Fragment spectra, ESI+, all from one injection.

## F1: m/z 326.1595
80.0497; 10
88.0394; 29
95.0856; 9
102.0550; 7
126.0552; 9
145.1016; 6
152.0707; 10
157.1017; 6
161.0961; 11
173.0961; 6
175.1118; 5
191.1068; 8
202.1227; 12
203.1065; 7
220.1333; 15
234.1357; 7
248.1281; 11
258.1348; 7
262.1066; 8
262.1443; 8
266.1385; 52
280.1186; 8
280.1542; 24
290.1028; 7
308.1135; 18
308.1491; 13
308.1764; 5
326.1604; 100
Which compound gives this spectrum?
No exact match. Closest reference: 3-Pyrrolidineacetic acid, 2-carboxy-4-[(1Z,3E,5R)-5-carboxy-1-methyl-1,3-hexadien-1-yl]-, (2S,3S,4S)-, CC(=CC=CC(C)C(=O)O)C1CNC(C(=O)O)C1CC(=O)O ([M+H]+ 312.1442), shifted by +14.0157 (+CH2). So [M+H]+ of C16H23NO6. The formula is firmer than the structure. Elutes at 215 s.
Annotated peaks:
m/z 80.0497 C5H6N+
m/z 88.0394 C3H6NO2+
m/z 95.0856 C7H11+
m/z 102.0550 C4H8NO2+
m/z 126.0552 C6H8NO2+
m/z 152.0707 C8H10NO2+ (loss of C8H14O4)
m/z 157.1017 C12H13+ (loss of C4H11NO6)
m/z 161.0961 C11H13O+ (loss of C5H11NO5)
m/z 173.0961 C12H13O+ (loss of C4H11NO5)
m/z 175.1118 C12H15O+ (loss of C4H9NO5)
m/z 191.1068 C12H15O2+ (loss of C4H9NO4)
m/z 202.1227 C13H16NO+ (loss of C3H8O5)
m/z 203.1065 C13H15O2+ (loss of C3H9NO4)
m/z 220.1333 C13H18NO2+ (loss of C3H6O4)
m/z 248.1281 C14H18NO3+ (loss of C2H6O3)
m/z 262.1443 C15H20NO3+ (loss of CH2O2 + H2O)
m/z 266.1385 C14H20NO4+ (loss of C2H4O2)
m/z 280.1542 C15H22NO4+ (loss of CH2O2)
m/z 308.1491 C16H22NO5+ (loss of H2O)
m/z 326.1604 C16H24NO6+ precursor

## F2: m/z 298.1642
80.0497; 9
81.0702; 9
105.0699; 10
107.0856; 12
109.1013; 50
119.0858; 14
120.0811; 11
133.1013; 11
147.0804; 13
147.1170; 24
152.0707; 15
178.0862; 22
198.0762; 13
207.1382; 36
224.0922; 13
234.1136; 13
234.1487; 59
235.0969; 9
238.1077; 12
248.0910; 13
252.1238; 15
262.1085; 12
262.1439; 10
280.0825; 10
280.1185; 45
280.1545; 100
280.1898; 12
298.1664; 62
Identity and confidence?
Best ion formula, uncertain: C15H24NO5+. Elutes at 207 s.
Annotated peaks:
m/z 80.0497 C5H6N+
m/z 81.0702 C6H9+
m/z 105.0699 C8H9+ (loss of C7H15NO5)
m/z 107.0856 C8H11+ (loss of C7H13NO5)
m/z 109.1013 C8H13+ (loss of C7H11NO5)
m/z 119.0858 C9H11+ (loss of C6H13NO5)
m/z 120.0811 C8H10N+ (loss of C7H14O5)
m/z 147.0804 C10H11O+ (loss of C5H13NO4)
m/z 147.1170 C11H15+ (loss of C4H9NO5)
m/z 152.0707 C8H10NO2+ (loss of C7H14O3)
m/z 178.0862 C10H12NO2+ (loss of C5H12O3)
m/z 198.0762 C9H12NO4+ (loss of C6H12O)
m/z 207.1382 C13H19O2+ (loss of C2H5NO3)
m/z 224.0922 C11H14NO4+ (loss of C4H10O)
m/z 234.1136 C13H16NO3+ (loss of C2H8O2)
m/z 234.1487 C14H20NO2+ (loss of CH2O2 + H2O)
m/z 235.0969 C13H15O4+ (loss of C2H9NO)
m/z 238.1077 C12H16NO4+ (loss of C3H8O)
m/z 252.1238 C13H18NO4+ (loss of C2H6O)
m/z 262.1439 C15H20NO3+ (loss of 2 H2O)
m/z 280.1545 C15H22NO4+ (loss of H2O)
m/z 298.1664 C15H24NO5+ precursor

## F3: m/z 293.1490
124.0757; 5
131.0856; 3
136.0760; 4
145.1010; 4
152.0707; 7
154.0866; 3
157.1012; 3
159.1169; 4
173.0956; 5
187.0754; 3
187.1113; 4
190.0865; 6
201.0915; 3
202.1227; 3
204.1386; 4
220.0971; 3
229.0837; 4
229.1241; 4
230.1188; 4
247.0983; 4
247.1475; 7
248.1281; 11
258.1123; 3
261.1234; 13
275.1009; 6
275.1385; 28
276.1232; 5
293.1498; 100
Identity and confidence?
Ion C15H21N2O4+, likely [M+H]+ of C15H20N2O4; structure open. Elutes at 214 s.
Annotated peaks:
m/z 124.0757 C7H10NO+ (loss of C8H11NO3)
m/z 131.0856 C10H11+ (loss of C5H10N2O4)
m/z 136.0760 C8H10NO+ (loss of C7H11NO3)
m/z 152.0707 C8H10NO2+ (loss of C7H11NO2)
m/z 154.0866 C8H12NO2+ (loss of C7H9NO2)
m/z 157.1012 C12H13+ (loss of C3H8N2O4)
m/z 159.1169 C12H15+ (loss of C3H6N2O4)
m/z 173.0956 C12H13O+ (loss of C3H8N2O3)
m/z 187.0754 C12H11O2+ (loss of C3H10N2O2)
m/z 187.1113 C13H15O+ (loss of C2H6N2O3)
m/z 190.0865 C11H12NO2+ (loss of C4H9NO2)
m/z 201.0915 C13H13O2+ (loss of C2H8N2O2)
m/z 202.1227 C13H16NO+ (loss of C2H5NO3)
m/z 204.1386 C13H18NO+ (loss of C2H3NO3)
m/z 220.0971 C12H14NO3+ (loss of C3H7NO)
m/z 248.1281 C14H18NO3+ (loss of CH3NO)
m/z 258.1123 C15H16NO3+ (loss of H2O + NH3)
m/z 261.1234 C14H17N2O3+ (loss of CH4O)
m/z 275.1385 C15H19N2O3+ (loss of H2O)
m/z 276.1232 C15H18NO4+ (loss of NH3)
m/z 293.1498 C15H21N2O4+ precursor
Ranked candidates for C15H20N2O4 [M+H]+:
Bripiodionen, CC(C)C1OC(=C2C(=O)C(CC(N)=O)N=C2O)C=CC1C 6%
Epiderstatin, CC1CC(C)C(O)=NC1=CC(=O)CC1CC(=O)N=C(O)C1 5%
none of these 89%

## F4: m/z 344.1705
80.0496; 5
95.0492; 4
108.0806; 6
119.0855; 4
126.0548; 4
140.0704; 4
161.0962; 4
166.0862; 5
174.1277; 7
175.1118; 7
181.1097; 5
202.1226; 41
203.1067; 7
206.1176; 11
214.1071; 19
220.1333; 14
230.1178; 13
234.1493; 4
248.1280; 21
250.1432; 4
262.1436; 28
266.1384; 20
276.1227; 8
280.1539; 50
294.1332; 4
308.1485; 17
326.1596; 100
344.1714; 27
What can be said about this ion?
The ion is C16H26NO7+. Elutes at 184 s.
Annotated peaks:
m/z 80.0496 C5H6N+
m/z 108.0806 C7H10N+
m/z 119.0855 C9H11+
m/z 140.0704 C7H10NO2+
m/z 161.0962 C11H13O+ (loss of C5H13NO6)
m/z 166.0862 C9H12NO2+ (loss of C7H14O5)
m/z 174.1277 C12H16N+ (loss of C4H10O7)
m/z 175.1118 C12H15O+ (loss of C4H11NO6)
m/z 202.1226 C13H16NO+ (loss of C3H10O6)
m/z 203.1067 C13H15O2+ (loss of C3H11NO5)
m/z 206.1176 C12H16NO2+ (loss of C4H10O5)
m/z 214.1071 C10H16NO4+ (loss of C6H10O3)
m/z 220.1333 C13H18NO2+ (loss of C3H8O5)
m/z 230.1178 C14H16NO2+ (loss of C2H10O5)
m/z 248.1280 C14H18NO3+ (loss of C2H8O4)
m/z 262.1436 C15H20NO3+ (loss of CH6O4)
m/z 266.1384 C14H20NO4+ (loss of C2H6O3)
m/z 276.1227 C15H18NO4+ (loss of CH8O3)
m/z 280.1539 C15H22NO4+ (loss of CH2O2 + H2O)
m/z 308.1485 C16H22NO5+ (loss of 2 H2O)
m/z 326.1596 C16H24NO6+ (loss of H2O)
m/z 344.1714 C16H26NO7+ precursor

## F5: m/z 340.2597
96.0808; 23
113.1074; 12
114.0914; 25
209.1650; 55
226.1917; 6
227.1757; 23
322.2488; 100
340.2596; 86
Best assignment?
The ion is C18H34N3O3+. Likely class: Lactams. Elutes at 216 s.
Annotated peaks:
m/z 96.0808 C6H10N+
m/z 113.1074 C6H13N2+
m/z 114.0914 C6H12NO+
m/z 209.1650 C12H21N2O+ (loss of C6H13NO2)
m/z 226.1917 C12H24N3O+ (loss of C6H10O2)
m/z 227.1757 C12H23N2O2+ (loss of C6H11NO)
m/z 322.2488 C18H32N3O2+ (loss of H2O)
m/z 340.2596 C18H34N3O3+ precursor

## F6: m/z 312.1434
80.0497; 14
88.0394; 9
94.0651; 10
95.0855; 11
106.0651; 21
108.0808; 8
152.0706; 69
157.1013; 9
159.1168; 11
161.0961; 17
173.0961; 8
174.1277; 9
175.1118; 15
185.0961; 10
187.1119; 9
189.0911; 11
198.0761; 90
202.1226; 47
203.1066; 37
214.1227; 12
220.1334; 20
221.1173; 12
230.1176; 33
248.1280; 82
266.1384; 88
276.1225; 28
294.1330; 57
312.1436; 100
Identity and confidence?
Level 3: C15H21NO6 | [M+H]+ | 3-Pyrrolidineacetic acid, 2-carboxy-4-[(1Z,3E,5R)-5-carboxy-1-methyl-1,3-hexadien-1-yl]-, (2S,3S,4S)- or isomer | C(C)(=CC=CC(C)C(=O)O)C1CNC(C(=O)O)C1CC(=O)O. Elutes at 190 s.
Annotated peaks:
m/z 80.0497 C5H6N+
m/z 88.0394 C3H6NO2+
m/z 94.0651 C6H8N+
m/z 95.0855 C7H11+
m/z 106.0651 C7H8N+
m/z 152.0706 C8H10NO2+ (loss of C7H12O4)
m/z 157.1013 C12H13+ (loss of C3H9NO6)
m/z 159.1168 C12H15+ (loss of C3H7NO6)
m/z 161.0961 C11H13O+ (loss of C4H9NO5)
m/z 173.0961 C12H13O+ (loss of C3H9NO5)
m/z 174.1277 C12H16N+ (loss of C3H6O6)
m/z 175.1118 C12H15O+ (loss of C3H7NO5)
m/z 185.0961 C13H13O+ (loss of C2H9NO5)
m/z 189.0911 C12H13O2+ (loss of C3H9NO4)
m/z 198.0761 C9H12NO4+ (loss of C6H10O2)
m/z 202.1226 C13H16NO+ (loss of C2H6O5)
m/z 203.1066 C13H15O2+ (loss of C2H7NO4)
m/z 220.1334 C13H18NO2+ (loss of C2H4O4)
m/z 221.1173 C13H17O3+ (loss of C2H5NO3)
m/z 230.1176 C14H16NO2+ (loss of CH6O4)
m/z 248.1280 C14H18NO3+ (loss of CH2O2 + H2O)
m/z 266.1384 C14H20NO4+ (loss of CH2O2)
m/z 276.1225 C15H18NO4+ (loss of 2 H2O)
m/z 294.1330 C15H20NO5+ (loss of H2O)
m/z 312.1436 C15H22NO6+ precursor

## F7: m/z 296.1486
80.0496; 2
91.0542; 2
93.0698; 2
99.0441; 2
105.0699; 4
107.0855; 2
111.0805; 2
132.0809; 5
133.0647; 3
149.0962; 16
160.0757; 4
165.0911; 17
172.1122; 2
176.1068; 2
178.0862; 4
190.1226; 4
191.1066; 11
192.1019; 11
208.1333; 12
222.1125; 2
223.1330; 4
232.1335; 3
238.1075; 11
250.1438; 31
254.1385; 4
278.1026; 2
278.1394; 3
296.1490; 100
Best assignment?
Ion C15H22NO5+, likely [M+H]+ of C15H21NO5; structure open. Elutes at 185 s.
Annotated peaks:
m/z 80.0496 C5H6N+
m/z 91.0542 C7H7+
m/z 93.0698 C7H9+
m/z 99.0441 C5H7O2+ (loss of C10H15NO3)
m/z 105.0699 C8H9+ (loss of C7H13NO5)
m/z 107.0855 C8H11+ (loss of C7H11NO5)
m/z 111.0805 C7H11O+ (loss of C8H11NO4)
m/z 132.0809 C9H10N+ (loss of C6H12O5)
m/z 133.0647 C9H9O+ (loss of C6H13NO4)
m/z 149.0962 C10H13O+ (loss of C5H9NO4)
m/z 160.0757 C10H10NO+ (loss of C5H12O4)
m/z 165.0911 C10H13O2+ (loss of C5H9NO3)
m/z 172.1122 C12H14N+ (loss of C3H8O5)
m/z 176.1068 C11H14NO+ (loss of C4H8O4)
m/z 178.0862 C10H12NO2+ (loss of C5H10O3)
m/z 190.1226 C12H16NO+ (loss of C3H6O4)
m/z 191.1066 C12H15O2+ (loss of C3H7NO3)
m/z 192.1019 C11H14NO2+ (loss of C4H8O3)
m/z 208.1333 C12H18NO2+ (loss of C3H4O3)
m/z 222.1125 C12H16NO3+ (loss of C3H6O2)
m/z 223.1330 C13H19O3+ (loss of C2H3NO2)
m/z 232.1335 C14H18NO2+ (loss of CH2O2 + H2O)
m/z 238.1075 C12H16NO4+ (loss of C3H6O)
m/z 250.1438 C14H20NO3+ (loss of CH2O2)
m/z 254.1385 C13H20NO4+ (loss of C2H2O)
m/z 278.1394 C15H20NO4+ (loss of H2O)
m/z 296.1490 C15H22NO5+ precursor

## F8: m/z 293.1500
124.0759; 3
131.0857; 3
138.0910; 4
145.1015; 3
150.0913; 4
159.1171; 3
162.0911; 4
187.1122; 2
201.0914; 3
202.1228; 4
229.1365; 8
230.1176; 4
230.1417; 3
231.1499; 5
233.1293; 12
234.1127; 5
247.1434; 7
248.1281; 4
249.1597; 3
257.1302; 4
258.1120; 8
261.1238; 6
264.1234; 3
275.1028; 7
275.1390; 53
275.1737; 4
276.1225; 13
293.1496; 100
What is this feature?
The ion is C15H21N2O4+. Elutes at 202 s.
Annotated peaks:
m/z 124.0759 C7H10NO+ (loss of C8H11NO3)
m/z 131.0857 C10H11+ (loss of C5H10N2O4)
m/z 138.0910 C8H12NO+ (loss of C7H9NO3)
m/z 150.0913 C9H12NO+ (loss of C6H9NO3)
m/z 159.1171 C12H15+ (loss of C3H6N2O4)
m/z 162.0911 C10H12NO+ (loss of C5H9NO3)
m/z 187.1122 C13H15O+ (loss of C2H6N2O3)
m/z 201.0914 C13H13O2+ (loss of C2H8N2O2)
m/z 202.1228 C13H16NO+ (loss of C2H5NO3)
m/z 230.1176 C14H16NO2+ (loss of CH5NO2)
m/z 231.1499 C14H19N2O+ (loss of CH2O3)
m/z 233.1293 C13H17N2O2+ (loss of C2H4O2)
m/z 234.1127 C13H16NO3+ (loss of C2H5NO)
m/z 247.1434 C14H19N2O2+ (loss of CH2O2)
m/z 248.1281 C14H18NO3+ (loss of CH3NO)
m/z 249.1597 C14H21N2O2+ (loss of CO2)
m/z 258.1120 C15H16NO3+ (loss of H2O + NH3)
m/z 261.1238 C14H17N2O3+ (loss of CH4O)
m/z 264.1234 C14H18NO4+ (loss of CH3N)
m/z 275.1390 C15H19N2O3+ (loss of H2O)
m/z 276.1225 C15H18NO4+ (loss of NH3)
m/z 293.1496 C15H21N2O4+ precursor

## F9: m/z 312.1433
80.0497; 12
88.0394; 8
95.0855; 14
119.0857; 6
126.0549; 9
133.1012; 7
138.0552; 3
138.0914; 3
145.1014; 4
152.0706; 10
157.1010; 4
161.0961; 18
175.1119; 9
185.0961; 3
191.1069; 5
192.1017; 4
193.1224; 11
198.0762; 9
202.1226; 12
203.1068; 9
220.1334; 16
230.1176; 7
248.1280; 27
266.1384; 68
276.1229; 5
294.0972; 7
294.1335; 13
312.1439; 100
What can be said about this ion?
C15H21NO6, seen as [M+H]+. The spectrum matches 3-Pyrrolidineacetic acid, 2-carboxy-4-[(1Z,3E,5R)-5-carboxy-1-methyl-1,3-hexadien-1-yl]-, (2S,3S,4S)-, CC(=CC=CC(C)C(=O)O)C1CNC(C(=O)O)C1CC(=O)O (MSI level 2). Elutes at 185 s.
Annotated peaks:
m/z 80.0497 C5H6N+
m/z 88.0394 C3H6NO2+
m/z 95.0855 C7H11+
m/z 119.0857 C9H11+ (loss of C6H11NO6)
m/z 126.0549 C6H8NO2+ (loss of C9H14O4)
m/z 138.0552 C7H8NO2+ (loss of C8H14O4)
m/z 152.0706 C8H10NO2+ (loss of C7H12O4)
m/z 157.1010 C12H13+ (loss of C3H9NO6)
m/z 161.0961 C11H13O+ (loss of C4H9NO5)
m/z 175.1119 C12H15O+ (loss of C3H7NO5)
m/z 185.0961 C13H13O+ (loss of C2H9NO5)
m/z 191.1069 C12H15O2+ (loss of C3H7NO4)
m/z 192.1017 C11H14NO2+ (loss of C4H8O4)
m/z 193.1224 C12H17O2+ (loss of C3H5NO4)
m/z 198.0762 C9H12NO4+ (loss of C6H10O2)
m/z 202.1226 C13H16NO+ (loss of C2H6O5)
m/z 203.1068 C13H15O2+ (loss of C2H7NO4)
m/z 220.1334 C13H18NO2+ (loss of C2H4O4)
m/z 230.1176 C14H16NO2+ (loss of CH6O4)
m/z 248.1280 C14H18NO3+ (loss of CH2O2 + H2O)
m/z 266.1384 C14H20NO4+ (loss of CH2O2)
m/z 276.1229 C15H18NO4+ (loss of 2 H2O)
m/z 294.1335 C15H20NO5+ (loss of H2O)
m/z 312.1439 C15H22NO6+ precursor

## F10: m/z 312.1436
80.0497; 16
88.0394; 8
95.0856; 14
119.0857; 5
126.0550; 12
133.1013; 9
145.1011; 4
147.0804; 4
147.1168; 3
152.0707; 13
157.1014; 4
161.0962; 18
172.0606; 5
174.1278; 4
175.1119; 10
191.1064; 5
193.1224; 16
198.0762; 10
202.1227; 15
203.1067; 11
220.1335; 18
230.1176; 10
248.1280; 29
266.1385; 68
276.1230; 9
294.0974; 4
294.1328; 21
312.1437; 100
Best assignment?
Putatively 3-Pyrrolidineacetic acid, 2-carboxy-4-[(1Z,3E,5R)-5-carboxy-1-methyl-1,3-hexadien-1-yl]-, (2S,3S,4S)- (C15H21NO6, [M+H]+): C(=CC(C)C(=O)O)C=C(C)C1CNC(C(=O)O)C1CC(=O)O. Elutes at 211 s.
Annotated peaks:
m/z 80.0497 C5H6N+
m/z 88.0394 C3H6NO2+
m/z 95.0856 C7H11+
m/z 119.0857 C9H11+ (loss of C6H11NO6)
m/z 126.0550 C6H8NO2+ (loss of C9H14O4)
m/z 147.0804 C10H11O+ (loss of C5H11NO5)
m/z 147.1168 C11H15+ (loss of C4H7NO6)
m/z 152.0707 C8H10NO2+ (loss of C7H12O4)
m/z 157.1014 C12H13+ (loss of C3H9NO6)
m/z 161.0962 C11H13O+ (loss of C4H9NO5)
m/z 172.0606 C7H10NO4+ (loss of C8H12O2)
m/z 174.1278 C12H16N+ (loss of C3H6O6)
m/z 175.1119 C12H15O+ (loss of C3H7NO5)
m/z 191.1064 C12H15O2+ (loss of C3H7NO4)
m/z 193.1224 C12H17O2+ (loss of C3H5NO4)
m/z 198.0762 C9H12NO4+ (loss of C6H10O2)
m/z 202.1227 C13H16NO+ (loss of C2H6O5)
m/z 203.1067 C13H15O2+ (loss of C2H7NO4)
m/z 220.1335 C13H18NO2+ (loss of C2H4O4)
m/z 230.1176 C14H16NO2+ (loss of CH6O4)
m/z 248.1280 C14H18NO3+ (loss of CH2O2 + H2O)
m/z 266.1385 C14H20NO4+ (loss of CH2O2)
m/z 276.1230 C15H18NO4+ (loss of 2 H2O)
m/z 294.1328 C15H20NO5+ (loss of H2O)
m/z 312.1437 C15H22NO6+ precursor

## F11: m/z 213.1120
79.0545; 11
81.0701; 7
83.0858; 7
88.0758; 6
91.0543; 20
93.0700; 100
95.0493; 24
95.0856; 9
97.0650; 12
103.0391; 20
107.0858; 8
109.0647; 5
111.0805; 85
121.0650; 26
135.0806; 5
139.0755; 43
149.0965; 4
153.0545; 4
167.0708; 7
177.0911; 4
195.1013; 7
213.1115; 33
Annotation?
The ion is C11H17O4+. Elutes at 197 s.
Annotated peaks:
m/z 79.0545 C6H7+ (loss of C5H10O4)
m/z 81.0701 C6H9+ (loss of C5H8O4)
m/z 83.0858 C6H11+ (loss of C5H6O4)
m/z 91.0543 C7H7+ (loss of C4H10O4)
m/z 93.0700 C7H9+ (loss of C4H8O4)
m/z 95.0493 C6H7O+ (loss of C5H10O3)
m/z 95.0856 C7H11+ (loss of C4H6O4)
m/z 97.0650 C6H9O+ (loss of C5H8O3)
m/z 103.0391 C4H7O3+ (loss of C7H10O)
m/z 107.0858 C8H11+ (loss of C3H6O4)
m/z 109.0647 C7H9O+ (loss of C4H8O3)
m/z 111.0805 C7H11O+ (loss of C4H6O3)
m/z 121.0650 C8H9O+ (loss of C3H8O3)
m/z 135.0806 C9H11O+ (loss of C2H6O3)
m/z 139.0755 C8H11O2+ (loss of C3H6O2)
m/z 167.0708 C9H11O3+ (loss of C2H6O)
m/z 177.0911 C11H13O2+ (loss of 2 H2O)
m/z 195.1013 C11H15O3+ (loss of H2O)
m/z 213.1115 C11H17O4+ precursor

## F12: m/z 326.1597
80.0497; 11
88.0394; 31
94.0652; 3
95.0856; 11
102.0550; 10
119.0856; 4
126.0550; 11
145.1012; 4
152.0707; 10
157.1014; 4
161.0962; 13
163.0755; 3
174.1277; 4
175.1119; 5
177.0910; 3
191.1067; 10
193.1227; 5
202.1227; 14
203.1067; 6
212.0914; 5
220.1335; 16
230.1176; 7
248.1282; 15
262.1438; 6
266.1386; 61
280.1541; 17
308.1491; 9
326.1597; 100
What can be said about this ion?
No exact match. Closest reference: 3-Pyrrolidineacetic acid, 2-carboxy-4-[(1Z,3E,5R)-5-carboxy-1-methyl-1,3-hexadien-1-yl]-, (2S,3S,4S)-, CC(=CC=CC(C)C(=O)O)C1CNC(C(=O)O)C1CC(=O)O ([M+H]+ 312.1442), shifted by +14.0157 (+CH2). Likely C16H23NO6, observed as [M+H]+. Likely change: one more CH2 (methylated form or homolog). The formula is firmer than the structure. Elutes at 210 s.
Annotated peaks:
m/z 80.0497 C5H6N+
m/z 88.0394 C3H6NO2+
m/z 94.0652 C6H8N+
m/z 95.0856 C7H11+
m/z 102.0550 C4H8NO2+
m/z 119.0856 C9H11+
m/z 126.0550 C6H8NO2+
m/z 152.0707 C8H10NO2+ (loss of C8H14O4)
m/z 157.1014 C12H13+ (loss of C4H11NO6)
m/z 161.0962 C11H13O+ (loss of C5H11NO5)
m/z 163.0755 C10H11O2+ (loss of C6H13NO4)
m/z 174.1277 C12H16N+ (loss of C4H8O6)
m/z 175.1119 C12H15O+ (loss of C4H9NO5)
m/z 177.0910 C11H13O2+ (loss of C5H11NO4)
m/z 191.1067 C12H15O2+ (loss of C4H9NO4)
m/z 193.1227 C12H17O2+ (loss of C4H7NO4)
m/z 202.1227 C13H16NO+ (loss of C3H8O5)
m/z 203.1067 C13H15O2+ (loss of C3H9NO4)
m/z 212.0914 C10H14NO4+ (loss of C6H10O2)
m/z 220.1335 C13H18NO2+ (loss of C3H6O4)
m/z 230.1176 C14H16NO2+ (loss of C2H8O4)
m/z 248.1282 C14H18NO3+ (loss of C2H6O3)
m/z 262.1438 C15H20NO3+ (loss of CH2O2 + H2O)
m/z 266.1386 C14H20NO4+ (loss of C2H4O2)
m/z 280.1541 C15H22NO4+ (loss of CH2O2)
m/z 308.1491 C16H22NO5+ (loss of H2O)
m/z 326.1597 C16H24NO6+ precursor

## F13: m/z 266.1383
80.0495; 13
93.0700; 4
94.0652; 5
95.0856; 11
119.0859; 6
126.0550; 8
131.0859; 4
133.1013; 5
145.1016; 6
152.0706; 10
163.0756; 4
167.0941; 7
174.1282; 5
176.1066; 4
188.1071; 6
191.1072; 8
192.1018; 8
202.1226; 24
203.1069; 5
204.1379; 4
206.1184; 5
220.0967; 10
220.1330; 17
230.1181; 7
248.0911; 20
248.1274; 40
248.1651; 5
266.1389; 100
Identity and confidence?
The ion is C14H20NO4+. May be an in-source fragment. Elutes at 193 s.
Annotated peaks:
m/z 80.0495 C5H6N+ (loss of C9H14O4)
m/z 93.0700 C7H9+ (loss of C7H11NO4)
m/z 94.0652 C6H8N+ (loss of C8H12O4)
m/z 95.0856 C7H11+ (loss of C7H9NO4)
m/z 119.0859 C9H11+ (loss of C5H9NO4)
m/z 126.0550 C6H8NO2+ (loss of C8H12O2)
m/z 131.0859 C10H11+ (loss of C4H9NO4)
m/z 152.0706 C8H10NO2+ (loss of C6H10O2)
m/z 163.0756 C10H11O2+ (loss of C4H9NO2)
m/z 167.0941 C9H13NO2+•
m/z 174.1282 C12H16N+ (loss of C2H4O4)
m/z 176.1066 C11H14NO+ (loss of C3H6O3)
m/z 188.1071 C12H14NO+ (loss of C2H6O3)
m/z 191.1072 C12H15O2+ (loss of C2H5NO2)
m/z 192.1018 C11H14NO2+ (loss of C3H6O2)
m/z 202.1226 C13H16NO+ (loss of CH2O2 + H2O)
m/z 203.1069 C13H15O2+ (loss of CH5NO2)
m/z 204.1379 C13H18NO+ (loss of CH2O3)
m/z 206.1184 C12H16NO2+ (loss of C2H4O2)
m/z 220.0967 C12H14NO3+ (loss of C2H6O)
m/z 220.1330 C13H18NO2+ (loss of CH2O2)
m/z 230.1181 C14H16NO2+ (loss of 2 H2O)
m/z 248.1274 C14H18NO3+ (loss of H2O)
m/z 266.1389 C14H20NO4+ precursor

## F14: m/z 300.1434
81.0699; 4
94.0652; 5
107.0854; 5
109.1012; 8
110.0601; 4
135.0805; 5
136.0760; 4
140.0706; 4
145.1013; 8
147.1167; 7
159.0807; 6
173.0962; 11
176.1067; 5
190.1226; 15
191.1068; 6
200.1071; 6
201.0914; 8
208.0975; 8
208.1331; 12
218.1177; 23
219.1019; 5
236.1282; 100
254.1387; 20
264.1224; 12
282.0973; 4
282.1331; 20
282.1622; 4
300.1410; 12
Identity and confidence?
Ion C14H22NO6+, likely [M+H]+ of C14H21NO6; structure open. Elutes at 193 s.
Annotated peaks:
m/z 94.0652 C6H8N+
m/z 107.0854 C8H11+ (loss of C6H11NO6)
m/z 109.1012 C8H13+ (loss of C6H9NO6)
m/z 110.0601 C6H8NO+ (loss of C8H14O5)
m/z 135.0805 C9H11O+ (loss of C5H11NO5)
m/z 140.0706 C7H10NO2+ (loss of C7H12O4)
m/z 147.1167 C11H15+ (loss of C3H7NO6)
m/z 159.0807 C11H11O+ (loss of C3H11NO5)
m/z 173.0962 C12H13O+ (loss of C2H9NO5)
m/z 176.1067 C11H14NO+ (loss of C3H8O5)
m/z 190.1226 C12H16NO+ (loss of C2H6O5)
m/z 191.1068 C12H15O2+ (loss of C2H7NO4)
m/z 200.1071 C13H14NO+ (loss of CH8O5)
m/z 201.0914 C13H13O2+ (loss of CH9NO4)
m/z 208.0975 C11H14NO3+ (loss of C3H8O3)
m/z 208.1331 C12H18NO2+ (loss of C2H4O4)
m/z 218.1177 C13H16NO2+ (loss of CH6O4)
m/z 219.1019 C13H15O3+ (loss of CH7NO3)
m/z 236.1282 C13H18NO3+ (loss of CH2O2 + H2O)
m/z 254.1387 C13H20NO4+ (loss of CH2O2)
m/z 264.1224 C14H18NO4+ (loss of 2 H2O)
m/z 282.1331 C14H20NO5+ (loss of H2O)
m/z 300.1410 C14H22NO6+ precursor

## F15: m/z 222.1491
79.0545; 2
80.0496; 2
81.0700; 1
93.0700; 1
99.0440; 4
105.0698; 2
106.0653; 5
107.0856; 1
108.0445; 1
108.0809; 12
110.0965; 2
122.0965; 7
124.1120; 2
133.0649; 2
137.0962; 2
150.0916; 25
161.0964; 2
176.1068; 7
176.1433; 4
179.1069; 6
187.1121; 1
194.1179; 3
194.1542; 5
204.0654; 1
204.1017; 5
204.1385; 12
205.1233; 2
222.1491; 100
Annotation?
The ion is C13H20NO2+. Elutes at 209 s.
Annotated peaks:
m/z 79.0545 C6H7+ (loss of C7H13NO2)
m/z 80.0496 C5H6N+ (loss of C8H14O2)
m/z 81.0700 C6H9+ (loss of C7H11NO2)
m/z 93.0700 C7H9+ (loss of C6H11NO2)
m/z 99.0440 C5H7O2+ (loss of C8H13N)
m/z 105.0698 C8H9+ (loss of C5H11NO2)
m/z 106.0653 C7H8N+ (loss of C6H12O2)
m/z 107.0856 C8H11+ (loss of C5H9NO2)
m/z 108.0445 C6H6NO+ (loss of C7H14O)
m/z 108.0809 C7H10N+ (loss of C6H10O2)
m/z 110.0965 C7H12N+ (loss of C6H8O2)
m/z 122.0965 C8H12N+ (loss of C5H8O2)
m/z 124.1120 C8H14N+ (loss of C5H6O2)
m/z 133.0649 C9H9O+ (loss of C4H11NO)
m/z 137.0962 C9H13O+ (loss of C4H7NO)
m/z 150.0916 C9H12NO+ (loss of C4H8O)
m/z 161.0964 C11H13O+ (loss of C2H7NO)
m/z 176.1068 C11H14NO+ (loss of C2H6O)
m/z 176.1433 C12H18N+ (loss of CH2O2)
m/z 179.1069 C11H15O2+ (loss of C2H5N)
m/z 187.1121 C13H15O+ (loss of H2O + NH3)
m/z 194.1179 C11H16NO2+ (loss of C2H4)
m/z 194.1542 C12H20NO+ (loss of CO)
m/z 204.1385 C13H18NO+ (loss of H2O)
m/z 205.1233 C13H17O2+ (loss of NH3)
m/z 222.1491 C13H20NO2+ precursor

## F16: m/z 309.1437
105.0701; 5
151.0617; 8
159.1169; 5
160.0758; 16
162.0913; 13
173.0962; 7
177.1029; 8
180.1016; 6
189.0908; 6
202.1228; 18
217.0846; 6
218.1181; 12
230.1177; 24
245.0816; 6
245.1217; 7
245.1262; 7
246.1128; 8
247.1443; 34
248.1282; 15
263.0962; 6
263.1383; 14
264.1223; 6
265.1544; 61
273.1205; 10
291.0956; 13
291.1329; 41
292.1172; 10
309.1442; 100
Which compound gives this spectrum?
The ion is C15H21N2O5+. Elutes at 186 s.
Annotated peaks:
m/z 105.0701 C8H9+
m/z 159.1169 C12H15+ (loss of C3H6N2O5)
m/z 160.0758 C10H10NO+ (loss of C5H11NO4)
m/z 162.0913 C10H12NO+ (loss of C5H9NO4)
m/z 173.0962 C12H13O+ (loss of C3H8N2O4)
m/z 177.1029 C10H13N2O+ (loss of C5H8O4)
m/z 180.1016 C10H14NO2+ (loss of C5H7NO3)
m/z 189.0908 C12H13O2+ (loss of C3H8N2O3)
m/z 202.1228 C13H16NO+ (loss of C2H5NO4)
m/z 218.1181 C13H16NO2+ (loss of C2H5NO3)
m/z 230.1177 C14H16NO2+ (loss of CH5NO3)
m/z 245.0816 C14H13O4+ (loss of CH8N2O)
m/z 246.1128 C14H16NO3+ (loss of CH5NO2)
m/z 247.1443 C14H19N2O2+ (loss of CH2O3)
m/z 248.1282 C14H18NO3+ (loss of CH3NO2)
m/z 263.1383 C14H19N2O3+ (loss of CH2O2)
m/z 264.1223 C14H18NO4+ (loss of CH3NO)
m/z 265.1544 C14H21N2O3+ (loss of CO2)
m/z 291.1329 C15H19N2O4+ (loss of H2O)
m/z 292.1172 C15H18NO5+ (loss of NH3)
m/z 309.1442 C15H21N2O5+ precursor

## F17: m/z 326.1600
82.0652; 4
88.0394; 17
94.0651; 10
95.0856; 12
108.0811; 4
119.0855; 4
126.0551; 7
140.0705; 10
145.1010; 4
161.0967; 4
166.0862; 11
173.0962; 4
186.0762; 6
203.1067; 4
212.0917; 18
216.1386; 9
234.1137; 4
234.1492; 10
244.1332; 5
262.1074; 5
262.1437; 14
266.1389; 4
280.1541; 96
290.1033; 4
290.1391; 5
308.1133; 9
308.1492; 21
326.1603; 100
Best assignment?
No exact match. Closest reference: 3-Pyrrolidineacetic acid, 2-carboxy-4-[(1Z,3E,5R)-5-carboxy-1-methyl-1,3-hexadien-1-yl]-, (2S,3S,4S)-, CC(=CC=CC(C)C(=O)O)C1CNC(C(=O)O)C1CC(=O)O ([M+H]+ 312.1442), shifted by +14.0157 (+CH2). So [M+H]+ of C16H23NO6. The scaffold is a hypothesis. Elutes at 199 s.
Annotated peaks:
m/z 88.0394 C3H6NO2+
m/z 94.0651 C6H8N+
m/z 95.0856 C7H11+
m/z 108.0811 C7H10N+
m/z 119.0855 C9H11+
m/z 126.0551 C6H8NO2+
m/z 140.0705 C7H10NO2+ (loss of C9H14O4)
m/z 161.0967 C11H13O+ (loss of C5H11NO5)
m/z 166.0862 C9H12NO2+ (loss of C7H12O4)
m/z 173.0962 C12H13O+ (loss of C4H11NO5)
m/z 186.0762 C8H12NO4+ (loss of C8H12O2)
m/z 203.1067 C13H15O2+ (loss of C3H9NO4)
m/z 212.0917 C10H14NO4+ (loss of C6H10O2)
m/z 216.1386 C14H18NO+ (loss of C2H6O5)
m/z 234.1492 C14H20NO2+ (loss of C2H4O4)
m/z 244.1332 C15H18NO2+ (loss of CH6O4)
m/z 262.1437 C15H20NO3+ (loss of CH2O2 + H2O)
m/z 266.1389 C14H20NO4+ (loss of C2H4O2)
m/z 280.1541 C15H22NO4+ (loss of CH2O2)
m/z 290.1391 C16H20NO4+ (loss of 2 H2O)
m/z 308.1492 C16H22NO5+ (loss of H2O)
m/z 326.1603 C16H24NO6+ precursor

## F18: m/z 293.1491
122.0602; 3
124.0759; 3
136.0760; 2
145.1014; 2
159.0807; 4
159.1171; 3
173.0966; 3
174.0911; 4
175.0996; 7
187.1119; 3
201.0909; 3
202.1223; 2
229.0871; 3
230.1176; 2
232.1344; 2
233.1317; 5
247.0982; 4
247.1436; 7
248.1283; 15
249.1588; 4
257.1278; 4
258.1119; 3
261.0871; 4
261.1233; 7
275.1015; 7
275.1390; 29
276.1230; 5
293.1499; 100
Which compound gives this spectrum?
Ion C15H21N2O4+, likely [M+H]+ of C15H20N2O4; structure open. Elutes at 208 s.
Annotated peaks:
m/z 122.0602 C7H8NO+ (loss of C8H13NO3)
m/z 124.0759 C7H10NO+ (loss of C8H11NO3)
m/z 136.0760 C8H10NO+ (loss of C7H11NO3)
m/z 159.0807 C11H11O+ (loss of C4H10N2O3)
m/z 159.1171 C12H15+ (loss of C3H6N2O4)
m/z 173.0966 C12H13O+ (loss of C3H8N2O3)
m/z 174.0911 C11H12NO+ (loss of C4H9NO3)
m/z 175.0996 C11H13NO+•
m/z 187.1119 C13H15O+ (loss of C2H6N2O3)
m/z 201.0909 C13H13O2+ (loss of C2H8N2O2)
m/z 202.1223 C13H16NO+ (loss of C2H5NO3)
m/z 229.0871 C14H13O3+ (loss of CH8N2O)
m/z 230.1176 C14H16NO2+ (loss of CH5NO2)
m/z 232.1344 C14H18NO2+ (loss of CH3NO2)
m/z 247.1436 C14H19N2O2+ (loss of CH2O2)
m/z 248.1283 C14H18NO3+ (loss of CH3NO)
m/z 249.1588 C14H21N2O2+ (loss of CO2)
m/z 257.1278 C15H17N2O2+ (loss of 2 H2O)
m/z 258.1119 C15H16NO3+ (loss of H2O + NH3)
m/z 261.1233 C14H17N2O3+ (loss of CH4O)
m/z 275.1390 C15H19N2O3+ (loss of H2O)
m/z 276.1230 C15H18NO4+ (loss of NH3)
m/z 293.1499 C15H21N2O4+ precursor
Ranked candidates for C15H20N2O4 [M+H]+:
Bripiodionen, CC(C)C1OC(=C2C(=O)C(CC(N)=O)N=C2O)C=CC1C 6%
Epiderstatin, CC1CC(C)C(O)=NC1=CC(=O)CC1CC(=O)N=C(O)C1 5%
none of these 89%

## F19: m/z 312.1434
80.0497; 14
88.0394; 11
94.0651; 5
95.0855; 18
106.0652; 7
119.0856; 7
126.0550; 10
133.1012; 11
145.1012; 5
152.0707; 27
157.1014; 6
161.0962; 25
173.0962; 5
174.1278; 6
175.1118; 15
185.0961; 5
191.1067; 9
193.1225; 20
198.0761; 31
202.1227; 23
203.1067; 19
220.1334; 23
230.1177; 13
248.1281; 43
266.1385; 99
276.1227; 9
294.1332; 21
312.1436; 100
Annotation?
[M+H]+ of 3-Pyrrolidineacetic acid, 2-carboxy-4-[(1Z,3E,5R)-5-carboxy-1-methyl-1,3-hexadien-1-yl]-, (2S,3S,4S)- (C15H21NO6); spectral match. CC(=CC=CC(C)C(=O)O)C1CNC(C(=O)O)C1CC(=O)O. (Organic acids and derivatives / Carboxylic acids and derivatives). Elutes at 195 s.
Annotated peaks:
m/z 80.0497 C5H6N+
m/z 88.0394 C3H6NO2+
m/z 94.0651 C6H8N+
m/z 95.0855 C7H11+
m/z 106.0652 C7H8N+
m/z 119.0856 C9H11+ (loss of C6H11NO6)
m/z 126.0550 C6H8NO2+ (loss of C9H14O4)
m/z 152.0707 C8H10NO2+ (loss of C7H12O4)
m/z 157.1014 C12H13+ (loss of C3H9NO6)
m/z 161.0962 C11H13O+ (loss of C4H9NO5)
m/z 173.0962 C12H13O+ (loss of C3H9NO5)
m/z 174.1278 C12H16N+ (loss of C3H6O6)
m/z 175.1118 C12H15O+ (loss of C3H7NO5)
m/z 185.0961 C13H13O+ (loss of C2H9NO5)
m/z 191.1067 C12H15O2+ (loss of C3H7NO4)
m/z 193.1225 C12H17O2+ (loss of C3H5NO4)
m/z 198.0761 C9H12NO4+ (loss of C6H10O2)
m/z 202.1227 C13H16NO+ (loss of C2H6O5)
m/z 203.1067 C13H15O2+ (loss of C2H7NO4)
m/z 220.1334 C13H18NO2+ (loss of C2H4O4)
m/z 230.1177 C14H16NO2+ (loss of CH6O4)
m/z 248.1281 C14H18NO3+ (loss of CH2O2 + H2O)
m/z 266.1385 C14H20NO4+ (loss of CH2O2)
m/z 276.1227 C15H18NO4+ (loss of 2 H2O)
m/z 294.1332 C15H20NO5+ (loss of H2O)
m/z 312.1436 C15H22NO6+ precursor

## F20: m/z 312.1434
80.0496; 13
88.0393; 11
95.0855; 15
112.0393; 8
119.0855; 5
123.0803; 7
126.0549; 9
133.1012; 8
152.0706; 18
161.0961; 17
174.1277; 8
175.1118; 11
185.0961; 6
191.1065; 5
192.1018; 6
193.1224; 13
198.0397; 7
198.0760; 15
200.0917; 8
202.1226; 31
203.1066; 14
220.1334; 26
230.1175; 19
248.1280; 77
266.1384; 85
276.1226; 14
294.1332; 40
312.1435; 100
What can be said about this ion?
Putatively 3-Pyrrolidineacetic acid, 2-carboxy-4-[(1Z,3E,5R)-5-carboxy-1-methyl-1,3-hexadien-1-yl]-, (2S,3S,4S)- (C15H21NO6, [M+H]+): CC(=CC=CC(C)C(=O)O)C1CNC(C(=O)O)C1CC(=O)O. (Organic acids and derivatives / Carboxylic acids and derivatives). Elutes at 206 s.
Annotated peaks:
m/z 80.0496 C5H6N+
m/z 88.0393 C3H6NO2+
m/z 95.0855 C7H11+
m/z 119.0855 C9H11+ (loss of C6H11NO6)
m/z 126.0549 C6H8NO2+ (loss of C9H14O4)
m/z 152.0706 C8H10NO2+ (loss of C7H12O4)
m/z 161.0961 C11H13O+ (loss of C4H9NO5)
m/z 174.1277 C12H16N+ (loss of C3H6O6)
m/z 175.1118 C12H15O+ (loss of C3H7NO5)
m/z 185.0961 C13H13O+ (loss of C2H9NO5)
m/z 191.1065 C12H15O2+ (loss of C3H7NO4)
m/z 192.1018 C11H14NO2+ (loss of C4H8O4)
m/z 193.1224 C12H17O2+ (loss of C3H5NO4)
m/z 198.0760 C9H12NO4+ (loss of C6H10O2)
m/z 202.1226 C13H16NO+ (loss of C2H6O5)
m/z 203.1066 C13H15O2+ (loss of C2H7NO4)
m/z 220.1334 C13H18NO2+ (loss of C2H4O4)
m/z 230.1175 C14H16NO2+ (loss of CH6O4)
m/z 248.1280 C14H18NO3+ (loss of CH2O2 + H2O)
m/z 266.1384 C14H20NO4+ (loss of CH2O2)
m/z 276.1226 C15H18NO4+ (loss of 2 H2O)
m/z 294.1332 C15H20NO5+ (loss of H2O)
m/z 312.1435 C15H22NO6+ precursor

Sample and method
Source given for the study: environmental samples
Acquired on: Q Exactive
Study design: Non-targeted LC-MS/MS of solid-phase extracted (PPL) dissolved organic matter from marine community metabolomes of the California Current Ecosystem. The runs are field samples along a cruise, with blanks and QC runs; no experimental contrast is designed.
Run details: material: seawater dissolved organic matter; extract: PPL solid-phase extraction, methanol elution; method: C18 reverse phase, positive ESI, Q Exactive; latitude and longitude as deposited: 34.85 N, 121.57 W
Project: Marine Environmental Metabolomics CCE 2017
